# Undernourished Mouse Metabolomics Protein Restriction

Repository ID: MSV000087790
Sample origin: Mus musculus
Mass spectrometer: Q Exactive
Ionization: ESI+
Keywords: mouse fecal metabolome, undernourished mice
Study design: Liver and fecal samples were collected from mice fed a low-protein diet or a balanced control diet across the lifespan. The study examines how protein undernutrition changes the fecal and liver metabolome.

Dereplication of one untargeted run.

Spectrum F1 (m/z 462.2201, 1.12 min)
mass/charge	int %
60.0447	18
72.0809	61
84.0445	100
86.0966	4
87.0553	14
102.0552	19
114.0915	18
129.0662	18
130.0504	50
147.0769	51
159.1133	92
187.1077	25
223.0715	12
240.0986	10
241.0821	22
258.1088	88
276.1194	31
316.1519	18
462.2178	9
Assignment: C18H32N5O9+; most likely C18H31N5O9 as [M+H]+. No structure assigned.
Chance of each structure for C18H31N5O9 [M+H]+: CC(C)C(NC(=O)C(N)CO)C(=O)NC(CCC(=O)O)C(=O)NC(CCC(N)=O)C(=O)O (in silico), p=13%; none of these, p=87%

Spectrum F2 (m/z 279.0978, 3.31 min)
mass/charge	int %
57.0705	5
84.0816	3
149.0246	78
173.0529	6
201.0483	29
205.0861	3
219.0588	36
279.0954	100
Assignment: Unassigned.

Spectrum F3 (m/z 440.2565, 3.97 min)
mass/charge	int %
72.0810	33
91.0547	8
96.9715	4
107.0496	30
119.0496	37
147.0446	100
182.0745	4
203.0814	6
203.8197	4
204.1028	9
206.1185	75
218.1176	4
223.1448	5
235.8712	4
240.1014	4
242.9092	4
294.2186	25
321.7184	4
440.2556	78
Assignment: C25H34N3O4+; most likely C25H33N3O4 as [M+H]+. No structure assigned.
Chance of each structure for C25H33N3O4 [M+H]+: O=C(C=Cc1ccc(O)cc1)NCCCCNCCCNC(=O)CCc1ccc(O)cc1 (in silico), p=14%; none of these, p=86%

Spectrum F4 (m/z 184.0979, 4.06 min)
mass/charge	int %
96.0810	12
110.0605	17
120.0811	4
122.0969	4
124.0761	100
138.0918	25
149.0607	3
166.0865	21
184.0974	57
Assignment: C9H14NO3+; most likely C9H13NO3 as [M+H]+. No structure assigned.
Chance of each structure for C9H13NO3 [M+H]+: CC1(C)OC(=O)C2C(=O)NCCC21, p=7%; O=C(O)CC12CCCN1C(=O)CC2 (in silico), p=4%; none of these, p=89%

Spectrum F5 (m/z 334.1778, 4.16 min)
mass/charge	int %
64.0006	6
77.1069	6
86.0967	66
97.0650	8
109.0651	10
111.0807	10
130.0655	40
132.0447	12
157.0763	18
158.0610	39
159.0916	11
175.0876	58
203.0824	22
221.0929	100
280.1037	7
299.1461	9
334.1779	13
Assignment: C17H24N3O4+; most likely C17H23N3O4 as [M+H]+. No structure assigned.
Chance of each structure for C17H23N3O4 [M+H]+: CC(C)CC(N)C(=O)NC(CC1C(=O)Nc2ccccc21)C(=O)O (in silico), p=11%; none of these, p=89%

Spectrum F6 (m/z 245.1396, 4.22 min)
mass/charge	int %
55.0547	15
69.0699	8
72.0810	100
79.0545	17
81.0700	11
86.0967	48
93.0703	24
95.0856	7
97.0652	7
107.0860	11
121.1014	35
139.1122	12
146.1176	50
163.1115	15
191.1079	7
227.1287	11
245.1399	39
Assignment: C13H17N4O+ fits the precursor and fragments; [M+H]+ of C13H16N4O. Structure not assigned.

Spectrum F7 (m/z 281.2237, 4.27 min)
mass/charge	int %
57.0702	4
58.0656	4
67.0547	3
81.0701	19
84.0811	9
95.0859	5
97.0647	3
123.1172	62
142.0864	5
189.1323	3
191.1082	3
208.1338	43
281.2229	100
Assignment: C16H29N2O2+; most likely C16H28N2O2 as [M+H]+. No structure assigned.
Chance of each structure for C16H28N2O2 [M+H]+: CC(C)C1CC(=O)N(C2CC(C)(C)NC(C)(C)C2)C1=O, p=23%; CCCC1CC(=O)N(C2CC(C)(C)NC(C)(C)C2)C1=O, p=8%; none of these, p=69%

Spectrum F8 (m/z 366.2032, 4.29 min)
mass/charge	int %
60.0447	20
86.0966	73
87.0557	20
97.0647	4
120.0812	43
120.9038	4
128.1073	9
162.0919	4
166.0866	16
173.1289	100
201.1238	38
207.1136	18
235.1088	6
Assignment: C18H28N3O5+; most likely C18H27N3O5 as [M+H]+. No structure assigned.
Chance of each structure for C18H27N3O5 [M+H]+: Ile-Ser-Phe, CCC(C)C(N)C(=O)NC(CO)C(=O)NC(Cc1ccccc1)C(=O)O, p=50%; Leu-Ser-Phe, CC(C)CC(N)C(=O)NC(CO)C(=O)NC(Cc1ccccc1)C(=O)O, p=12%; none of these, p=38%

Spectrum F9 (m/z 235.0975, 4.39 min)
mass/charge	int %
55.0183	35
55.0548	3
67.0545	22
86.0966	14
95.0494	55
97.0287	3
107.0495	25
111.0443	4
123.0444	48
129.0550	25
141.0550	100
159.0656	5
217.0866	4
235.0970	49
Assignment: Level 4: C13H15O4+.

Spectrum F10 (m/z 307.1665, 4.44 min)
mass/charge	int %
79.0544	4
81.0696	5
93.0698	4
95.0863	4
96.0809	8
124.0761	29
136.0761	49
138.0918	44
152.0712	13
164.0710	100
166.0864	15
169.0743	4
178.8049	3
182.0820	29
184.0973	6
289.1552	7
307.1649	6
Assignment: Composition C16H23N2O4+; not identified further.

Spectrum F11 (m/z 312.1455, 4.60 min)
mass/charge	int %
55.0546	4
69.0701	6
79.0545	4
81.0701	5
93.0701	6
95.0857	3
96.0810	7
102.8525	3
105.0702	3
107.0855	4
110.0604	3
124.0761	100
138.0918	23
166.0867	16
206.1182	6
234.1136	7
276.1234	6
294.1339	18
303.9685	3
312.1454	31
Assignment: Composition C15H22NO6+; not identified further.

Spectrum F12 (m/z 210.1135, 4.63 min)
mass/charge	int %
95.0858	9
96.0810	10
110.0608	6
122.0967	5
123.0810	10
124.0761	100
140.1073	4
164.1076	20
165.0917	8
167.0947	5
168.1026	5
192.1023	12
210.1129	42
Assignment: C11H16NO3+; most likely C11H15NO3 as [M+H]+. No structure assigned.

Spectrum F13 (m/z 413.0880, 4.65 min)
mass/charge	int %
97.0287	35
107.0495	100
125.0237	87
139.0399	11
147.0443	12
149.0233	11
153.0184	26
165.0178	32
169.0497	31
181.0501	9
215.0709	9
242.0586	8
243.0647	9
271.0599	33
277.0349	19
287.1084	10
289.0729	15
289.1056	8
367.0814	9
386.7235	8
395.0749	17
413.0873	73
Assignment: C21H17O9+; most likely C21H16O9 as [M+H]+. No structure assigned.

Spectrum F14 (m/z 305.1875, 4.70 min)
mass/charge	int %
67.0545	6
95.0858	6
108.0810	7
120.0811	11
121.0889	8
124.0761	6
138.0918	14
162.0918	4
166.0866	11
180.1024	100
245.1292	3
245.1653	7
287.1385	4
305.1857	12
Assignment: Composition C17H25N2O3+; not identified further.

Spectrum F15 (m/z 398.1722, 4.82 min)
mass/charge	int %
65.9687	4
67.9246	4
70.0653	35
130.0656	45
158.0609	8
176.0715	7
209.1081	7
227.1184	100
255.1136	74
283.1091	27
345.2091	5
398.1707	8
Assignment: C21H24N3O5+; most likely C21H23N3O5 as [M+H]+. No structure assigned. Class: Carboxylic acids and derivatives.

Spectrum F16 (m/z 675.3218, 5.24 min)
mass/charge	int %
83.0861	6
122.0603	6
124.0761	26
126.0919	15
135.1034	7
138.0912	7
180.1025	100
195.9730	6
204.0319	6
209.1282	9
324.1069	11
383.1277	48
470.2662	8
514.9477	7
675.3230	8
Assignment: Unassigned.

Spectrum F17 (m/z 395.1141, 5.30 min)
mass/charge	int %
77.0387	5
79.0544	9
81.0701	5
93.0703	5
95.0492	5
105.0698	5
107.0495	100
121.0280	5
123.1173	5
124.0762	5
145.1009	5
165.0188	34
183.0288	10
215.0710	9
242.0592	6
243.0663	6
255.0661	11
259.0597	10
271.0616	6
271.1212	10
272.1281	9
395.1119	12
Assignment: C22H19O7+; most likely C22H18O7 as [M+H]+. No structure assigned.
Chance of each structure for C22H18O7 [M+H]+: O=C1c2c(O)cc(O)c(Cc3cccc(O)c3)c2OC(c2ccc(O)cc2)C1O, p=28%; none of these, p=72%

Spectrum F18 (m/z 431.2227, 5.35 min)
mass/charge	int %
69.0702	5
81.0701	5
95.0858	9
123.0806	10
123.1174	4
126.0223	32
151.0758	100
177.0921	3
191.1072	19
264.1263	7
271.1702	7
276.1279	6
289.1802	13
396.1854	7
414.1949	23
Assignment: C20H35N2O6S+; most likely C20H31NO6S as [M+NH4]+. No structure assigned.
Chance of each structure for C20H31NO6S [M+NH4]+: Cc1c(O)cc2c(c1C)OC(C)(CCCC(C)C(=O)NCCS(=O)(=O)O)CC2 (in silico), p=13%; none of these, p=87%

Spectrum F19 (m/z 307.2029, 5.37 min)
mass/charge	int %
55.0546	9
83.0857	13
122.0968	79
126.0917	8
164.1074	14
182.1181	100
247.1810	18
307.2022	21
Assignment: Ion formula probably C17H27N2O3+.

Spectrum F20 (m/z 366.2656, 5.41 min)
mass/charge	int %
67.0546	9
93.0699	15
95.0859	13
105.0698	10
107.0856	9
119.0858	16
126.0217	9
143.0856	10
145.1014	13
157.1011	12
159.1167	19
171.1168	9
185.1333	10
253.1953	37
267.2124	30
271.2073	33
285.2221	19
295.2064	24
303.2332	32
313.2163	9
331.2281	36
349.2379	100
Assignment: C21H36NO4+; most likely C21H32O4 as [M+NH4]+. No structure assigned.
Chance of each structure for C21H32O4 [M+NH4]+: CC(=O)C1(O)CCC2C3CCC4CC(O)CCC4(C)C3C(=O)CC21C, p=44%; CC12CCC(=O)CC1CCC1C2CCC2(C)C1CCC2(O)CC(=O)O, p=6%; CC12CC(=O)C3C(CCC4CC(O)CCC43C)C1CCC2CC(=O)O, p=5%; CC(=O)C1(O)CCC2C3CCC4(C)CC(O)CCC4(C)C3C(=O)CC21, p=4%; CC12CCC3C(CCC4CC(O)CCC43C)C1C(CC(=O)O)CC2=O, p=3%; none of these, p=38%
